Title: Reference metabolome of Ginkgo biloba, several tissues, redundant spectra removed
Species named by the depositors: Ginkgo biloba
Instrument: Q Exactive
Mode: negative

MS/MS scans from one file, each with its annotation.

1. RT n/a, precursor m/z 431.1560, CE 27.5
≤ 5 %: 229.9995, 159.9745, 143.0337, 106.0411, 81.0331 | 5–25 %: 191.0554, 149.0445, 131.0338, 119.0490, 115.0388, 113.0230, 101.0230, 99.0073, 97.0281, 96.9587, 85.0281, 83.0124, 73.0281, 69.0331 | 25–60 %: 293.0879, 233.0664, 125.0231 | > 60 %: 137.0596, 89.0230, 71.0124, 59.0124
Unknown.

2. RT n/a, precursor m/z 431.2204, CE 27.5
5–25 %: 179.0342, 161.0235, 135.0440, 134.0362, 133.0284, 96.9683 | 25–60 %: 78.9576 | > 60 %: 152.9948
Unknown.

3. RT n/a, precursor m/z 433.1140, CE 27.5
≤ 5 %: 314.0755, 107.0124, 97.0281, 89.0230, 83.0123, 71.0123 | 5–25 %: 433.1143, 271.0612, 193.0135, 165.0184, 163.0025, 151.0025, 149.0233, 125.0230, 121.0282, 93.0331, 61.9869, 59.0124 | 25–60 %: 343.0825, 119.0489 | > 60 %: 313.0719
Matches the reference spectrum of Hemiphloin. Formula C21H22O10, ion [M-H]-, structure O=C1CC(c2ccc(O)cc2)Oc2cc(O)c(C3OC(CO)C(O)C(O)C3O)c(O)c21. Compound class: Flavonoids.
Peak assignments: m/z 271.0612 C15H11O5- (piece *c1c(O)cc2c(c1O)C(=O)CC(c1ccc(O)cc1)O2) | m/z 313.0719 C17H13O6- | m/z 343.0825 C18H15O7- loss of C3H6O3 | m/z 433.1143 precursor

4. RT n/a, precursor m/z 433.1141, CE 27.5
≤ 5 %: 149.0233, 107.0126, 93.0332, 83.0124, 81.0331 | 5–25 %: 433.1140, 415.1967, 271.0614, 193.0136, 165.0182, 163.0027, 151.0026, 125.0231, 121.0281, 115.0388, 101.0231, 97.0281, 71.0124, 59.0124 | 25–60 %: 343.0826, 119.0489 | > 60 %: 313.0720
Putatively Hemiphloin (C21H22O10, [M-H]-): C1(O)C(c2c(O)cc3c(c2O)C(=O)CC(c2ccc(O)cc2)O3)OC(CO)C(O)C1O. Compound class: Flavonoids.
Peak assignments: m/z 193.0136 C9H5O5- | m/z 271.0614 C15H11O5- (piece *c1c(O)cc2c(c1O)C(=O)CC(c1ccc(O)cc1)O2) | m/z 313.0720 C17H13O6- | m/z 343.0826 C18H15O7- loss of C3H6O3 | m/z 433.1140 precursor

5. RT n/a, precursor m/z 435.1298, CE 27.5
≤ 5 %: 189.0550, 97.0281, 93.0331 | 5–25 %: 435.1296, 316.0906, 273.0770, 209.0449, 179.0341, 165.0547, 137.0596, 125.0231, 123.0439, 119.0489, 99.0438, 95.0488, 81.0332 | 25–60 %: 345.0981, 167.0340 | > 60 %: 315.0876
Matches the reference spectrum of Nothofagin. Formula C21H24O10, ion [M-H]-, structure O=C(CCc1ccc(O)cc1)c1c(O)cc(O)c(C2OC(CO)C(O)C(O)C2O)c1O. No standard was run, so an isomer is possible. (Linear 1,3-diarylpropanoids).
Peak assignments: m/z 189.0550 C11H9O3- | m/z 209.0449 C10H9O5- | m/z 273.0770 C15H13O5- (piece *c1c(O)cc(O)c(C(=O)CCc2ccc(O)cc2)c1O) | m/z 315.0876 C17H15O6- | m/z 345.0981 C18H17O7- loss of C3H6O3 | m/z 435.1296 precursor

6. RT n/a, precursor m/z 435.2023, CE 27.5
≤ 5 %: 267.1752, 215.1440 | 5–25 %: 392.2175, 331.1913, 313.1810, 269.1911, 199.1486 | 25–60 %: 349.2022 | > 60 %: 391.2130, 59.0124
C23H31O8-; most likely C23H32O8 as [M-H]-. No structure assigned.
Peak assignments: m/z 199.1486 C15H19- | m/z 215.1440 C15H19O- | m/z 267.1752 C19H23O- | m/z 269.1911 C19H25O- | m/z 313.1810 C20H25O3- | m/z 331.1913 C20H27O4- | m/z 349.2022 C20H29O5- loss of C3H2O3 | m/z 391.2130 C22H31O6- loss of CO2

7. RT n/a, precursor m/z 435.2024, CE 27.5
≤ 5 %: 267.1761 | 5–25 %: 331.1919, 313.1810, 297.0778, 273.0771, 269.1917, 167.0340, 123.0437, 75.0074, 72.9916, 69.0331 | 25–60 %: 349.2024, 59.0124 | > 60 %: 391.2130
C23H31O8-; most likely C23H32O8 as [M-H]-. No structure assigned.
Peak assignments: m/z 267.1761 C19H23O- | m/z 269.1917 C19H25O- | m/z 273.0771 C15H13O5- | m/z 313.1810 C20H25O3- | m/z 331.1919 C20H27O4- | m/z 349.2024 C20H29O5- loss of C3H2O3 | m/z 391.2130 C22H31O6- loss of CO2

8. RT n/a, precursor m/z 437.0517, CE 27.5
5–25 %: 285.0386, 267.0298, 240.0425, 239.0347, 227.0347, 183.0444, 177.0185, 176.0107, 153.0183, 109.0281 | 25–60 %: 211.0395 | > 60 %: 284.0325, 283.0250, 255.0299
C22H13O10-; most likely C22H14O10 as [M-H]-. No structure assigned.
Peak assignments: m/z 183.0444 C12H7O2- | m/z 211.0395 C13H7O3- | m/z 227.0347 C13H7O4- | m/z 240.0425 C14H8O4-• | m/z 284.0325 C15H8O6-•

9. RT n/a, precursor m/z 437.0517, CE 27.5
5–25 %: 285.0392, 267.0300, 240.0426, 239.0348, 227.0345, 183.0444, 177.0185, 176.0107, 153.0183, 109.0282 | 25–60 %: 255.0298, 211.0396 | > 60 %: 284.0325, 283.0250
C22H13O10-; most likely C22H14O10 as [M-H]-. No structure assigned.
Peak assignments: m/z 211.0396 C13H7O3- | m/z 227.0345 C13H7O4- | m/z 240.0426 C14H8O4-• | m/z 284.0325 C15H8O6-•

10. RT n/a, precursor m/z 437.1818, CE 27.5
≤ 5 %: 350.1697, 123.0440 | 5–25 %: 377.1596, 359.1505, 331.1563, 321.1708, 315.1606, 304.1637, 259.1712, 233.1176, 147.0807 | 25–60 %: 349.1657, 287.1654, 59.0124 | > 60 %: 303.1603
Ion formula C22H29O9-; adduct and structure open.
Peak assignments: m/z 147.0807 C10H11O- | m/z 259.1712 C17H23O2- | m/z 287.1654 C18H23O3- | m/z 303.1603 C18H23O4- | m/z 315.1606 C19H23O4- | m/z 321.1708 C18H25O5- | m/z 331.1563 C19H23O5- | m/z 349.1657 C19H25O6- loss of C3H4O3 | m/z 359.1505 C20H23O6- loss of C2H6O3

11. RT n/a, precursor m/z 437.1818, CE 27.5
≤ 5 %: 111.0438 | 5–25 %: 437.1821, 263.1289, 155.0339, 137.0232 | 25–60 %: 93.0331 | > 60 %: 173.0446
Not annotated.

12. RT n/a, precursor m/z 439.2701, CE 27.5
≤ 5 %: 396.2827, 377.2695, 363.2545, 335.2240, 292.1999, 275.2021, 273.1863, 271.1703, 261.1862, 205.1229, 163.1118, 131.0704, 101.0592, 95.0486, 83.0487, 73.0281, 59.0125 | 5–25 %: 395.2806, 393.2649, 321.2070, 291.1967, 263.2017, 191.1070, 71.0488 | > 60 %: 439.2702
Ion formula C24H39O7-; adduct and structure open.
Peak assignments: m/z 191.1070 C12H15O2- | m/z 205.1229 C13H17O2- | m/z 261.1862 C17H25O2- | m/z 263.2017 C17H27O2- | m/z 273.1863 C18H25O2- | m/z 275.2021 C18H27O2- | m/z 291.1967 C18H27O3- | m/z 321.2070 C19H29O4- | m/z 335.2240 C20H31O4- | m/z 363.2545 C22H35O4- loss of C2H4O3 | m/z 377.2695 C23H37O4- loss of CH2O3 | m/z 393.2649 C23H37O5- loss of CH2O2 | m/z 395.2806 C23H39O5- loss of CO2 | m/z 439.2702 precursor

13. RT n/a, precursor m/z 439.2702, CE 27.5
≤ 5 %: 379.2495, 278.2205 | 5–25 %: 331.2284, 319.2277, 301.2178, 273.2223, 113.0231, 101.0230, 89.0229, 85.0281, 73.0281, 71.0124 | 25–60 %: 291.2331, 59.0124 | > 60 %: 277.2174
Ion formula C24H39O7-; adduct and structure open.
Peak assignments: m/z 273.2223 C19H29O- | m/z 277.2174 C18H29O2- | m/z 291.2331 C19H31O2- | m/z 301.2178 C20H29O2- | m/z 319.2277 C20H31O3- | m/z 331.2284 C21H31O3- | m/z 379.2495 C22H35O5- loss of C2H4O2

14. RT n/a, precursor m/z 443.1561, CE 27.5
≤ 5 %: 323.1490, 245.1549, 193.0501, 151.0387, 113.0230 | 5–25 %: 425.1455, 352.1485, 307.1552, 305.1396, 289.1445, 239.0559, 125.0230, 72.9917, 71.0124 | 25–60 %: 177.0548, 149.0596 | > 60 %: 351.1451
C20H27O11-; most likely C20H28O11 as [M-H]-. No structure assigned. Likely class: Prenol lipids.
Peak assignments: m/z 193.0501 C10H9O4- | m/z 239.0559 C11H11O6- | m/z 245.1549 C16H21O2- | m/z 289.1445 C17H21O4- | m/z 305.1396 C17H21O5- | m/z 307.1552 C17H23O5- | m/z 351.1451 C18H23O7- loss of C2H4O4 | m/z 425.1455 C20H25O10- loss of H2O

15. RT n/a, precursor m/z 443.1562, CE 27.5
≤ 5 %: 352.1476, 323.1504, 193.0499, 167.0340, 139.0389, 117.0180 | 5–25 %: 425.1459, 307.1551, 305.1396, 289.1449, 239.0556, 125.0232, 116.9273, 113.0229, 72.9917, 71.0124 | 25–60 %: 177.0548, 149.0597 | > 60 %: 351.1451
C20H27O11-; most likely C20H28O11 as [M-H]-. No structure assigned. Likely class: Prenol lipids.
Peak assignments: m/z 193.0499 C10H9O4- | m/z 239.0556 C11H11O6- | m/z 289.1449 C17H21O4- | m/z 305.1396 C17H21O5- | m/z 307.1551 C17H23O5- | m/z 323.1504 C17H23O6- | m/z 351.1451 C18H23O7- loss of C2H4O4 | m/z 425.1459 C20H25O10- loss of H2O

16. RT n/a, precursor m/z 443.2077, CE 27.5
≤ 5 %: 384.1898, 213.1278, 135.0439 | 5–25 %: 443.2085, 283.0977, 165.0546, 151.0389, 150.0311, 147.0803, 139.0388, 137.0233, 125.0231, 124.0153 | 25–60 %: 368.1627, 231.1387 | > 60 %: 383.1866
Ion formula C25H31O7-; adduct and structure open.
Peak assignments: m/z 213.1278 C15H17O- | m/z 231.1387 C15H19O2- | m/z 283.0977 C17H15O4- | m/z 368.1627 C22H24O5-• | m/z 383.1866 C23H27O5- loss of C2H4O2 | m/z 443.2085 precursor

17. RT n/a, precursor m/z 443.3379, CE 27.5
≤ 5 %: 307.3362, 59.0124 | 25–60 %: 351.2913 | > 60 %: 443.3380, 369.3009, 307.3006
Ion formula C25H47O6-; adduct and structure open.
Peak assignments: m/z 307.3006 C21H39O- | m/z 351.2913 C22H39O3- loss of C3H8O3 | m/z 369.3009 C22H41O4- loss of C3H6O2 | m/z 443.3380 precursor

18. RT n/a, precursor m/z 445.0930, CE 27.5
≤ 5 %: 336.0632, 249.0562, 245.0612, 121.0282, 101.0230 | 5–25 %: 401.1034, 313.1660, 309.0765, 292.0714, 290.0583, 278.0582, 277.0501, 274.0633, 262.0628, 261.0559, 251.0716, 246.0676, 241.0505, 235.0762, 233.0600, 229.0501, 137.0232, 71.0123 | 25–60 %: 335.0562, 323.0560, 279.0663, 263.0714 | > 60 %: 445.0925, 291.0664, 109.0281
C25H17O8-; most likely C25H18O8 as [M-H]-. No structure assigned.
Peak assignments: m/z 229.0501 C13H9O4- | m/z 235.0762 C16H11O2- | m/z 241.0505 C14H9O4- | m/z 245.0612 C17H9O2- | m/z 249.0562 C16H9O3- | m/z 251.0716 C16H11O3- | m/z 261.0559 C17H9O3- | m/z 263.0714 C17H11O3- | m/z 274.0633 C18H10O3-• | m/z 277.0501 C17H9O4- | m/z 279.0663 C17H11O4- | m/z 290.0583 C18H10O4-• | m/z 291.0664 C18H11O4- | m/z 309.0765 C18H13O5- | m/z 323.0560 C18H11O6- | m/z 335.0562 C19H11O6- | m/z 401.1034 C24H17O6- loss of CO2 | m/z 445.0925 precursor
